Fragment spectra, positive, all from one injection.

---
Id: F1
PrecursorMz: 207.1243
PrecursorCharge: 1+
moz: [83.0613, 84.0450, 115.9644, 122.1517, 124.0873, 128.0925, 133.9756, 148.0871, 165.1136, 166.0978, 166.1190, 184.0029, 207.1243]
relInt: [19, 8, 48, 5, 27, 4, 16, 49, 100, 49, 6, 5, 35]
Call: The ion is C10H15N4O+. Estimated probability 0.95. It comes off at 5.6 min.
Peak formulas, by exact mass: 83.0613 C4H7N2+; 84.0450 C4H6NO+; 124.0873 C6H10N3+ (loss of C4H5NO); 148.0871 C8H10N3+ (loss of C2H5NO); 165.1136 C8H13N4+ (loss of C2H2O); 166.0978 C8H12N3O+ (loss of C2H3N); 207.1243 C10H15N4O+ (precursor)

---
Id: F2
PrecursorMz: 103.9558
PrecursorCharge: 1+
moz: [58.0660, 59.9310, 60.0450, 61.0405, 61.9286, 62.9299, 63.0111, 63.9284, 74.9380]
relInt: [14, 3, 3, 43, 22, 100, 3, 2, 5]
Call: No confident match or formula. It comes off at 6.0 min.

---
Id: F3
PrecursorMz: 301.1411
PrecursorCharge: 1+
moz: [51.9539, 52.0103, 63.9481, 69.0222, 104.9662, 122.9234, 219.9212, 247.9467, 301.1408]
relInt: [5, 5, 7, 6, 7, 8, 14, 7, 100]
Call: No confident match or formula. It comes off at 10.6 min.

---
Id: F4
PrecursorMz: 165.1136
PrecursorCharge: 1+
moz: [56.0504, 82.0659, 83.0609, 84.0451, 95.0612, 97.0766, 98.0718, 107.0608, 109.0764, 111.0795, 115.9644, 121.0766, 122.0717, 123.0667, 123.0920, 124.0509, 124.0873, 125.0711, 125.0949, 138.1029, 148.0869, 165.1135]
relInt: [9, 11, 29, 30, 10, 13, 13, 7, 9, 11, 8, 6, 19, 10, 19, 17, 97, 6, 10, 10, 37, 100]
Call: The ion is C8H13N4+. Estimated probability 1.00. It comes off at 11.3 min.
Peak formulas, by exact mass: 56.0504 C3H6N+; 82.0659 C5H8N+ (loss of C3H5N3); 83.0609 C4H7N2+ (loss of C4H6N2); 95.0612 C5H7N2+ (loss of C3H6N2); 97.0766 C5H9N2+ (loss of C3H4N2); 98.0718 C4H8N3+ (loss of C4H5N); 107.0608 C6H7N2+ (loss of C2H6N2); 109.0764 C6H9N2+ (loss of C2H4N2); 121.0766 C7H9N2+ (loss of CH4N2); 122.0717 C6H8N3+ (loss of C2H5N); 123.0667 C5H7N4+ (loss of C3H6); 123.0920 C7H11N2+ (loss of CH2N2); 124.0873 C6H10N3+ (loss of C2H3N); 138.1029 C7H12N3+ (loss of HCN); 148.0869 C8H10N3+ (loss of NH3); 165.1135 C8H13N4+ (precursor)

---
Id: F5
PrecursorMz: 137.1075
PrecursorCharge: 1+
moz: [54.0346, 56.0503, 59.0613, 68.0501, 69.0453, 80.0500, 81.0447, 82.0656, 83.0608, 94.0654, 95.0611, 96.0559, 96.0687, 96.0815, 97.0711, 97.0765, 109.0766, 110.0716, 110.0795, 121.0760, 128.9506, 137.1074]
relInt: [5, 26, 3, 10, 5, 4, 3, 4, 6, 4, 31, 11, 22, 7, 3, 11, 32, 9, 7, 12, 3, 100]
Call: The ion is C8H13N2+. Estimated probability 1.00. It comes off at 13.6 min.
Peak formulas, by exact mass: 54.0346 C3H4N+ (loss of C5H9N); 56.0503 C3H6N+ (loss of C5H7N); 59.0613 C2H7N2+ (loss of C6H6); 68.0501 C4H6N+ (loss of C4H7N); 69.0453 C3H5N2+ (loss of C5H8); 80.0500 C5H6N+ (loss of C3H7N); 81.0447 C4H5N2+ (loss of C4H8); 82.0656 C5H8N+ (loss of C3H5N); 83.0608 C4H7N2+ (loss of C4H6); 94.0654 C6H8N+ (loss of C2H5N); 95.0611 C5H7N2+ (loss of C3H6); 96.0815 C6H10N+ (loss of C2H3N); 97.0765 C5H9N2+ (loss of C3H4); 109.0766 C6H9N2+ (loss of C2H4); 121.0760 C7H9N2+ (loss of CH4); 137.1074 C8H13N2+ (precursor)

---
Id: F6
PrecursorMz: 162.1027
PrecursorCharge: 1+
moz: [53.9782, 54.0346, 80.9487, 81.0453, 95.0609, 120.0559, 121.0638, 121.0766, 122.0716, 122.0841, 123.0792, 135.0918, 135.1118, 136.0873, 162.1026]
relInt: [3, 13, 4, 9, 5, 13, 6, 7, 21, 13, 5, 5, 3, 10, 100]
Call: The ion is C9H12N3+. Estimated probability 0.99. It comes off at 13.7 min.
Peak formulas, by exact mass: 54.0346 C3H4N+; 81.0453 C4H5N2+ (loss of C5H7N); 95.0609 C5H7N2+ (loss of C4H5N); 120.0559 C6H6N3+ (loss of C3H6); 121.0638 C6H7N3+•; 121.0766 C7H9N2+ (loss of C2H3N); 122.0716 C6H8N3+ (loss of C3H4); 122.0841 C7H10N2+•; 123.0792 C6H9N3+•; 135.0918 C8H11N2+ (loss of HCN); 136.0873 C7H10N3+ (loss of C2H2); 162.1026 C9H12N3+ (precursor)

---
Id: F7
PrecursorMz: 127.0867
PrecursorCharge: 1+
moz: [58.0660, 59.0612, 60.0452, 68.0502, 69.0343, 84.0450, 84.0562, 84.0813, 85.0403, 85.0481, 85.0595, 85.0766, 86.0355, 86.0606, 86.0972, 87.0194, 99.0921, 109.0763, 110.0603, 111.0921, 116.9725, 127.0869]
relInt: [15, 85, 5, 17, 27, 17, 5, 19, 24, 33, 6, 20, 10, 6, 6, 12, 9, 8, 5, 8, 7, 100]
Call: C6H11N2O+; most likely C6H10N2O as [M+H]+. No structure assigned. Estimated probability 0.91. It comes off at 13.8 min.
Structure candidates for C6H10N2O [M+H]+, most likely first: 2,4-dimethyl-4,5-dihydro-1H-pyrimidin-6-one, CC1=NC(C)CC(=O)N1 0.35; not listed 0.65
Peak formulas, by exact mass: 58.0660 C3H8N+ (loss of C3H3NO); 59.0612 C2H7N2+ (loss of C4H4O); 60.0452 C2H6NO+ (loss of C4H5N); 68.0502 C4H6N+ (loss of C2H5NO); 69.0343 C4H5O+ (loss of C2H6N2); 84.0450 C4H6NO+ (loss of C2H5N); 84.0813 C5H10N+ (loss of HNCO); 85.0403 C3H5N2O+ (loss of C3H6); 85.0766 C4H9N2+ (loss of C2H2O); 86.0606 C4H8NO+ (loss of C2H3N); 99.0921 C5H11N2+ (loss of CO); 109.0763 C6H9N2+ (loss of H2O); 110.0603 C6H8NO+ (loss of NH3); 127.0869 C6H11N2O+ (precursor)

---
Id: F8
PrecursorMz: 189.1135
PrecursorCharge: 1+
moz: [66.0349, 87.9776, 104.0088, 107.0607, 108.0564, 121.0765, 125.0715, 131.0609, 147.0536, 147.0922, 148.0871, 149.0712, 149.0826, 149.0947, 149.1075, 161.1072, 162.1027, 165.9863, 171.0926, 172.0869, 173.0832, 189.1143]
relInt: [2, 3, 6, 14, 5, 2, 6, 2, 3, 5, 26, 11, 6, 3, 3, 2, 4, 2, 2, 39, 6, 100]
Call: The ion is C10H13N4+. Estimated probability 1.00. It comes off at 13.8 min.
Peak formulas, by exact mass: 66.0349 C4H4N+; 107.0607 C6H7N2+ (loss of C4H6N2); 108.0564 C5H6N3+ (loss of C5H7N); 121.0765 C7H9N2+ (loss of C3H4N2); 131.0609 C8H7N2+ (loss of C2H6N2); 147.0922 C9H11N2+ (loss of CH2N2); 148.0871 C8H10N3+ (loss of C2H3N); 149.0826 C7H9N4+ (loss of C3H4); 149.1075 C9H13N2+ (loss of CN2); 162.1027 C9H12N3+ (loss of HCN); 172.0869 C10H10N3+ (loss of NH3); 173.0832 C9H9N4+ (loss of CH4); 189.1143 C10H13N4+ (precursor)

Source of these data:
Acquired on: Q Exactive
Study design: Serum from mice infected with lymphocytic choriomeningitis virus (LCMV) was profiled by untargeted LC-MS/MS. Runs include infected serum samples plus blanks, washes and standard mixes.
Method: C18 RP UHPLC, Q Exactive, positive mode
Run type: blank
Data set: Lab Serum Samples 11122019
Repository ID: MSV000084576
